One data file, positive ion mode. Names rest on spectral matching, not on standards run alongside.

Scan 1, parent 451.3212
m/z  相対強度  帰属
405.3167  5932  C29H41O+ (CH2O2 lost)
213.1636  4799  C16H21+
201.1639  6987  C15H21+
199.1484  5434  C15H19+
189.1639  4819  C14H21+
187.1482  9921  C14H19+
175.1481  7250  C13H19+
173.1324  6401  C13H17+
171.1172  4416  C13H15+
161.1325  4585
159.1170  7529
147.1171  6054
145.1013  6786
133.1013  7548
121.1015  8095
119.0859  9999  C9H11+
109.1015  6669
107.0860  8954  C8H11+
105.0702  4204
95.0860  9315
81.0704  4873
63.9205  5610
Assignment: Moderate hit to Dysolenticin B, CC(C)=CC1C=C(C2CCC3(C)C4=CCC5C(C)(C)C(=O)CCC5(C)C4CCC23C)C(=O)O1; C30H42O3 as [M+H]+. The formula is firmer than the structure. tR 4.3 min.

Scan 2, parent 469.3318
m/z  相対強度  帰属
203.1799  3872
201.1641  4636
199.1485  5263  C15H19+
189.1640  7255  C14H21+
187.1482  7675  C14H19+
185.1323  4419
177.1637  4689  C13H21+
175.1484  7382  C13H19+
173.1328  7553  C13H17+
161.1328  4929
159.1170  6694
147.1169  4882
145.1013  5800
135.1171  3962
133.1015  6913
121.1015  9999
119.0858  8319  C9H11+
109.1016  6161  C8H13+
107.0861  6742  C8H11+
95.0860  7987  C7H11+
93.0704  3886  C7H9+
63.8856  3825
Assignment: Level 3: C30H44O4 | [M+H]+ | C1CC2(C)C(C(=O)CC3=C4CC(C)(C(=O)O)CCC4(C)CCC32C)C2(C)CCC(=O)C(C)(C)C12 or isomer. tR 4.3 min.

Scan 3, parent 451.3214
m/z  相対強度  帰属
405.3161  3767  C29H41O+ (CH2O2 lost)
213.1639  3557  C16H21+
201.1640  5829  C15H21+
199.1484  4360  C15H19+
189.1642  3911  C14H21+
187.1484  8832  C14H19+
185.1327  3689  C14H17+
175.1485  5717  C13H19+
173.1328  6586  C13H17+
159.1170  6816
147.1170  5205
145.1013  7206
133.1014  7455
131.0857  3574  C10H11+
121.1015  7162
119.0858  9999  C9H11+
109.1015  5527
107.0860  7753  C8H11+
105.0704  4743
95.0860  8432
93.0703  4289
81.0705  4589
Assignment: Tentative: Dysolenticin B (C30H42O3, [M+H]+), CC(C)=CC1C=C(C2CCC3(C)C4=CCC5C(C)(C)C(=O)CCC5(C)C4CCC23C)C(=O)O1, or a close isomer. tR 4.3 min.

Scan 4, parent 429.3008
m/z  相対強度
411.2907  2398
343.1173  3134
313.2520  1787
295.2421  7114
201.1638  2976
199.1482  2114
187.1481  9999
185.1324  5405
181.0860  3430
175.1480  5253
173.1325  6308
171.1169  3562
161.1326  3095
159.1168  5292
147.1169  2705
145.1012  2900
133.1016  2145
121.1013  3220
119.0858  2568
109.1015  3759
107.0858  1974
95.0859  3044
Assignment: Not annotated. tR 4.3 min.

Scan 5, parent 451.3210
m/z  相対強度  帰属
405.3162  5546  C29H41O+ (CH2O2 lost)
213.1642  4167  C16H21+
201.1637  6640  C15H21+
199.1481  4633  C15H19+
189.1642  4260  C14H21+
187.1481  9696  C14H19+
177.1640  3752  C13H21+
175.1480  5414  C13H19+
173.1324  5683  C13H17+
161.1323  3879
159.1168  7685
157.1012  3911  C12H13+
147.1168  5073
145.1011  6689
133.1013  6884
121.1014  7240
119.0857  9999  C9H11+
109.1015  5043
107.0858  6508  C8H11+
105.0702  4577
95.0859  8217
81.0704  3979
Assignment: C30H42O3, [M+H]+: Dysolenticin B or an isomer (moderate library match). CC(C)=CC1C=C(C2CCC3(C)C4=CCC5C(C)(C)C(=O)CCC5(C)C4CCC23C)C(=O)O1. tR 4.3 min.

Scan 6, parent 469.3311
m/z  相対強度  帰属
203.1793  5214
201.1634  5493
199.1481  5209  C15H19+
189.1637  7416  C14H21+
187.1480  7431  C14H19+
177.1637  4509  C13H21+
175.1480  6650  C13H19+
173.1325  5927  C13H17+
161.1323  5209
159.1169  4819
151.0752  3955
147.1167  5624
145.1012  6742
133.1012  7533
121.1013  9999
119.0857  8983  C9H11+
109.1014  4975  C8H13+
107.0857  6469  C8H11+
105.0704  3820  C8H9+
95.0859  7655  C7H11+
81.0704  4165  C6H9+
63.8849  4016
Assignment: [M+H]+ of C30H44O4; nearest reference C1(=O)CC2=C3CC(C)(C(=O)O)CCC3(C)CCC2(C)C2(C)CCC3C(C)(C)C(=O)CCC3(C)C12, or a close isomer. tR 4.3 min.

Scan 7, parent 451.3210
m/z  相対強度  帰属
213.1639  3564  C16H21+
201.1637  6103  C15H21+
199.1480  4633  C15H19+
189.1637  4111  C14H21+
187.1480  8759  C14H19+
175.1479  6108  C13H19+
173.1325  5820  C13H17+
161.1324  3762
159.1168  6547
157.1011  3508  C12H13+
147.1168  4987
145.1011  6777
135.1168  3552
133.1012  7367
121.1013  7260
119.0857  9999  C9H11+
109.1013  4646
107.0858  7900  C8H11+
105.0701  3506
95.0859  7572
93.0702  3842
81.0704  4621
Assignment: Tentative: Dysolenticin B (C30H42O3, [M+H]+), CC(C)=CC1C=C(C2CCC3(C)C4=CCC5C(C)(C)C(=O)CCC5(C)C4CCC23C)C(=O)O1, or a close isomer. tR 4.3 min.

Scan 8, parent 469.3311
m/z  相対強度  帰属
201.1636  4272
201.1274  3186
199.1481  4221  C15H19+
189.1639  6518  C14H21+
187.1481  5458  C14H19+
177.1639  3379  C13H21+
175.1483  5844  C13H19+
173.1326  5000  C13H17+
161.1325  4538
159.1168  5043
147.1169  4914
145.1012  4865
135.1169  3664
133.1012  6537
121.1013  9999
119.0857  7275  C9H11+
109.1015  5537  C8H13+
107.0859  6962  C8H11+
105.0701  3523  C8H9+
95.0859  7768  C7H11+
93.0703  3850  C7H9+
81.0704  4282  C6H9+
Assignment: C30H44O4, [M+H]+: CC1(C(=O)O)CCC2(C)CCC3(C)C(=C2C1)CC(=O)C1C2(C)CCC(=O)C(C)(C)C2CCC13C or an isomer (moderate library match). tR 4.3 min.

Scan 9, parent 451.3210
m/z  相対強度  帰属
405.3158  5903  C29H41O+ (CH2O2 lost)
213.1636  4357  C16H21+
201.1637  6625  C15H21+
199.1481  5644  C15H19+
189.1638  5405  C14H21+
187.1482  8993  C14H19+
175.1481  7709  C13H19+
173.1323  5527  C13H17+
171.1171  4250  C13H15+
161.1324  4445
159.1167  6913
157.1011  3818  C12H13+
147.1168  6113
145.1011  6757
133.1012  7328
121.1013  7612
119.0857  9999  C9H11+
109.1014  4914
107.0858  8847  C8H11+
105.0701  4016
95.0858  7245
81.0704  4897
Assignment: C30H42O3, [M+H]+: Dysolenticin B or an isomer (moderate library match). C12CCC3(C)C(C4=CC(C=C(C)C)OC4=O)CCC3(C)C1=CCC1C(C)(C)C(=O)CCC21C. tR 4.4 min.

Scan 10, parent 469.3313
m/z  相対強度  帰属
221.1537  7836
203.1431  5742
201.1640  7558
199.1483  5297  C15H19+
189.1640  7485  C14H21+
187.1479  9877  C14H19+
185.1324  4450
175.1482  8388  C13H19+
173.1325  7099  C13H17+
161.1324  6552
159.1169  7343
147.1170  5424
145.1011  5995
135.0805  5185  C9H11O+
133.1012  6664
121.1013  9428
119.0857  9999  C9H11+
109.1015  5673  C8H13+
107.0858  9726  C8H11+
95.0859  8495  C7H11+
81.0704  4443  C6H9+
63.8897  5151
Assignment: Level 3: C30H44O4 | [M+H]+ | CC1(C(=O)O)CCC2(C)CCC3(C)C(=C2C1)CC(=O)C1C2(C)CCC(=O)C(C)(C)C2CCC13C or isomer. tR 4.4 min.

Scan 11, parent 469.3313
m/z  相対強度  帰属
221.1535  7734
205.1587  4409
203.1433  5190
201.1638  7372
189.1639  6435  C14H21+
187.1482  8193  C14H19+
175.1483  6869  C13H19+
173.1326  5463  C13H17+
161.1325  6542
159.1169  5219
147.1169  4819
145.1013  5737
135.1169  3899
135.0806  4931  C9H11O+
133.1013  6601
121.1014  7709
119.0858  8993  C9H11+
109.1015  5615  C8H13+
107.0859  9999  C8H11+
105.0702  3835  C8H9+
95.0860  9125  C7H11+
81.0704  4406  C6H9+
Assignment: C30H44O4, [M+H]+: CC1(C(=O)O)CCC2(C)CCC3(C)C(=C2C1)CC(=O)C1C2(C)CCC(=O)C(C)(C)C2CCC13C or an isomer (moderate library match). tR 4.4 min.

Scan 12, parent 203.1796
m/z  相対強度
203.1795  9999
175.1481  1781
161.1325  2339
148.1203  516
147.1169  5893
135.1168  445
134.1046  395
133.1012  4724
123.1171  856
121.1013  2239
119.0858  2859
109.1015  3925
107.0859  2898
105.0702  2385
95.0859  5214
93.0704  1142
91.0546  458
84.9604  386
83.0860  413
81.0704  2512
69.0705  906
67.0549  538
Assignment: No confident match or formula. tR 4.4 min.

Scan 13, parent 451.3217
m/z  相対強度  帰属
405.3156  6591  C29H41O+ (CH2O2 lost)
201.1639  6498  C15H21+
199.1483  5942  C15H19+
189.1639  5732  C14H21+
187.1483  9784  C14H19+
175.1483  7192  C13H19+
173.1326  5405  C13H17+
161.1326  4480
159.1170  6108
157.1012  4184  C12H13+
147.1169  5678
145.1014  6703
133.1013  7821
121.1015  7651
119.0858  9999  C9H11+
109.1015  5952
107.0859  7616  C8H11+
105.0703  4411
95.0860  8446
83.0497  4397
81.0704  4943
63.9308  4138
Assignment: Formula C30H42O3, ion [M+H]+. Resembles Dysolenticin B (CC(C)=CC1C=C(C2CCC3(C)C4=CCC5C(C)(C)C(=O)CCC5(C)C4CCC23C)C(=O)O1) but not peak for peak; possibly an isomer. tR 4.4 min.

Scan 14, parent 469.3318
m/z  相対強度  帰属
203.1797  4121
201.1639  7309
199.1481  4853  C15H19+
189.1639  8007  C14H21+
187.1483  8183  C14H19+
185.1326  3903
177.1638  4331  C13H21+
175.1483  5795  C13H19+
173.1325  6679  C13H17+
161.1327  6039
159.1170  6611
147.1169  5439
145.1013  6601
133.1013  7128
121.1015  8163
119.0859  9999  C9H11+
109.1016  5053  C8H13+
107.0860  7421  C8H11+
105.0704  3852  C8H9+
95.0861  7958  C7H11+
81.0704  4179  C6H9+
63.8888  5629
Assignment: [M+H]+ of C30H44O4; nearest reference CC1(C(=O)O)CCC2(C)CCC3(C)C(=C2C1)CC(=O)C1C2(C)CCC(=O)C(C)(C)C2CCC13C, or a close isomer. tR 4.4 min.

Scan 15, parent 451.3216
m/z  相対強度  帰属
215.1796  6464  C16H23+
213.1639  4699  C16H21+
201.1639  6620  C15H21+
199.1483  4116  C15H19+
189.1640  4975  C14H21+
187.1482  8178  C14H19+
175.1482  7162  C13H19+
173.1326  5361  C13H17+
159.1170  5566
157.1012  4106  C12H13+
147.1169  5356
145.1013  6830
135.1169  3891
133.1013  8251
121.1014  7572
119.0858  9999  C9H11+
109.1015  6806
107.0859  8705  C8H11+
105.0702  4074
95.0860  9516
93.0704  3701
81.0705  4238
Assignment: [M+H]+ of C30H42O3. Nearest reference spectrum Dysolenticin B, CC(C)=CC1C=C(C2CCC3(C)C4=CCC5C(C)(C)C(=O)CCC5(C)C4CCC23C)C(=O)O1; the fit is partial, so an isomer is as likely. tR 4.4 min.

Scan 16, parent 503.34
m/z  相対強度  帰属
485.3272  7070  C30H45O5+ (H2O lost)
467.3159  9633  C30H43O4+ (2 H2O lost)
449.3050  7533
437.3058  6835
421.3128  4060  C29H41O2+ (CH6O4 lost)
203.1429  5590
201.1636  5878  C15H21+
201.1269  3828
189.1637  7489  C14H21+
187.1485  9999  C14H19+
175.1483  8285  C13H19+
173.1332  6557  C13H17+
163.1481  4755  C12H19+
159.1167  5151
147.1171  5034
145.1006  4404
135.1169  5346
133.1011  5795
121.1014  6269
119.0858  7939  C9H11+
107.0859  6298  C8H11+
95.0860  5815  C7H11+
Assignment: Formula C30H46O6, ion [M+H]+. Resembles ilexgeninA (CC1CCC2(C(=O)O)CCC3(C)C(=CCC4C5(C)CCC(O)C(C)(C(=O)O)C5CCC43C)C2C1(C)O) but not peak for peak; possibly an isomer. tR 4.5 min.

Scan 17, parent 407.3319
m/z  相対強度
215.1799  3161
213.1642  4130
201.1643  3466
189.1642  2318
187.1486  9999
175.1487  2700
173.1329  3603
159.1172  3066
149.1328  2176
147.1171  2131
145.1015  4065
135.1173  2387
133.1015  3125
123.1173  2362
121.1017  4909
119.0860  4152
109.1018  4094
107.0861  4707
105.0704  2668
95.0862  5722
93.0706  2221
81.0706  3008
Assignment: Unassigned. tR 4.6 min.

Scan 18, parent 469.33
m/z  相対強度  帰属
201.1639  9398
199.1489  4624  C15H19+
189.1639  7489  C14H21+
187.1485  9999  C14H19+
185.1322  4089
177.1642  4257  C13H21+
175.1483  8280  C13H19+
173.1327  6513  C13H17+
161.1328  5380
159.1169  6269
151.0754  5200
149.1326  5141  C11H17+
147.1170  5849
145.1015  5048
135.1173  4531
133.1012  6489
121.1016  6957
119.0859  9096  C9H11+
109.1018  4851  C8H13+
107.0861  7514  C8H11+
95.0860  8510  C7H11+
81.0705  4069  C6H9+
Assignment: C30H44O4, [M+H]+: CC1(C(=O)O)CCC2(C)CCC3(C)C(=C2C1)CC(=O)C1C2(C)CCC(=O)C(C)(C)C2CCC13C or an isomer (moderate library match). tR 4.6 min.

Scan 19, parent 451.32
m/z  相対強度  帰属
405.3166  5566  C29H41O+ (CH2O2 lost)
201.1640  7919  C15H21+
199.1482  4995  C15H19+
189.1643  6157  C14H21+
187.1484  9784  C14H19+
185.1331  3581  C14H17+
175.1484  6835  C13H19+
173.1327  6215  C13H17+
171.1171  4099  C13H15+
161.1327  3935
159.1170  7011
157.1014  4326  C12H13+
147.1169  4926
145.1013  7636
133.1014  7909
121.1015  7695
119.0859  9999  C9H11+
109.1016  5009
107.0860  9193  C8H11+
105.0703  4377
95.0861  9472
81.0706  4685
Assignment: Level 3: C30H42O3 | [M+H]+ | Dysolenticin B or isomer | CC(C)=CC1C=C(C2CCC3(C)C4=CCC5C(C)(C)C(=O)CCC5(C)C4CCC23C)C(=O)O1. tR 4.6 min.

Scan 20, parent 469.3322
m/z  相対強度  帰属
423.3249  2539  C29H43O2+ (CH2O2 lost)
221.1543  2318  C14H21O2+
203.1797  2086  C15H23+
201.1639  9999  C15H21+
189.1638  4668  C14H21+
187.1482  7939  C14H19+
175.1481  4528  C13H19+
173.1325  2583  C13H17+
163.1482  2250  C12H19+
161.1324  2744
159.1169  2639
149.1326  2074  C11H17+
147.1166  2614
145.1012  2624
135.1169  2768
133.1012  4040
121.1014  3701
119.0857  4428  C9H11+
107.0858  3610  C8H11+
105.0701  2152  C8H9+
95.0860  3254  C7H11+
63.8938  3115
Assignment: Formula C30H44O4 ([M+H]+), rings plus double bonds: 9. No structure assigned. tR 4.7 min.

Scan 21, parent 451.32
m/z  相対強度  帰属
405.3175  2768  C29H41O+ (CH2O2 lost)
203.1798  2634  C15H23+
203.1435  3808
201.1639  9999  C15H21+
199.1485  3398  C15H19+
189.1637  3730  C14H21+
187.1483  7870  C14H19+
185.1329  2514  C14H17+
175.1484  4772  C13H19+
173.1326  3933  C13H17+
161.1327  3698
159.1170  4665
147.1170  3874
145.1013  5165
135.0806  3850
133.1015  5048
121.1015  4401
119.0858  6943  C9H11+
109.1016  3171
107.0859  5297  C8H11+
95.0860  4763
81.0704  2849
Assignment: C30H42O3, [M+H]+: Dysolenticin B or an isomer (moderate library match). CC(C)=CC1C=C(C2CCC3(C)C4=CCC5C(C)(C)C(=O)CCC5(C)C4CCC23C)C(=O)O1. tR 4.7 min.

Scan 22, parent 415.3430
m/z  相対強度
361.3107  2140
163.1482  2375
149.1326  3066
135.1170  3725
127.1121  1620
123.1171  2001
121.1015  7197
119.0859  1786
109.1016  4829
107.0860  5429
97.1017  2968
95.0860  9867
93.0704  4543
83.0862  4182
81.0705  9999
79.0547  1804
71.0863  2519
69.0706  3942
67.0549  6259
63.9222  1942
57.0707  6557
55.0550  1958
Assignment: No confident match or formula. tR 4.7 min.

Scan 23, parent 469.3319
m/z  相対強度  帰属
203.1792  3161  C15H23+
201.1635  9999  C15H21+
189.1641  8871  C14H21+
187.1481  9174  C14H19+
175.1479  7709  C13H19+
173.1319  5234
163.1480  3432  C12H19+
161.1322  4196
159.1167  5214
151.0750  3964  C9H11O2+
149.1321  3676  C11H17+
147.1169  4563
145.1009  5624
135.1166  3169
133.1011  6147
121.1014  7148
119.0857  7939  C9H11+
109.1013  5165  C8H13+
107.0858  5205  C8H11+
105.0700  3254  C8H9+
95.0860  8432  C7H11+
81.0704  3610  C6H9+
Assignment: Ion C30H45O4+; neutral C30H44O4, RDBE 9; structure open. tR 4.7 min.

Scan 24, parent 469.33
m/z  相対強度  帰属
203.1433  4179
201.1642  6015
199.1482  4104  C15H19+
189.1639  6830  C14H21+
187.1484  8661  C14H19+
177.0550  4763
175.1484  7670  C13H19+
173.1328  5371  C13H17+
161.1328  4880
159.1171  5161
151.0755  5688
147.1172  5029
145.1014  5239
135.1168  4106
133.1013  7319
121.1015  9999
119.0859  9511  C9H11+
109.1017  5903  C8H13+
107.0860  8002  C8H11+
95.0860  8925  C7H11+
81.0705  4550  C6H9+
55.0550  4838
Assignment: Level 3: C30H44O4 | [M+H]+ | CC1(C(=O)O)CCC2(C)CCC3(C)C(=C2C1)CC(=O)C1C2(C)CCC(=O)C(C)(C)C2CCC13C or isomer. tR 4.8 min.

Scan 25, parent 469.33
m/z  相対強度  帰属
423.3271  6196  C29H43O2+ (CH2O2 lost)
203.1794  4213
201.1640  7089
199.1481  4492  C15H19+
189.1637  7328  C14H21+
187.1481  9999  C14H19+
175.1481  6093  C13H19+
173.1325  4755  C13H17+
161.1325  4519
159.1170  5888
151.0752  5190
149.1325  3706  C11H17+
147.1166  4365
145.1013  5248
135.1168  4658
133.1012  6513
121.1013  8798
119.0858  8290  C9H11+
109.1014  4912  C8H13+
107.0858  6244  C8H11+
95.0859  9555  C7H11+
81.0704  3969  C6H9+
Assignment: [M+H]+ of C30H44O4; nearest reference CC1(C(=O)O)CCC2(C)CCC3(C)C(=C2C1)CC(=O)C1C2(C)CCC(=O)C(C)(C)C2CCC13C, or a close isomer. tR 4.9 min.

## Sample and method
Organism or sample type: Euphorbiaceae
Mass spectrometer: Q-Exactive Plus
Preparation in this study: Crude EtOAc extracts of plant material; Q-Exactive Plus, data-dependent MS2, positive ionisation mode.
Setting: New Caledonia
Method: Q-Exactive Plus, ddMS2, positive mode
Material: plant crude extract
Extract: ethyl acetate
Dataset: New Caledonian Euphorbiaceae part1
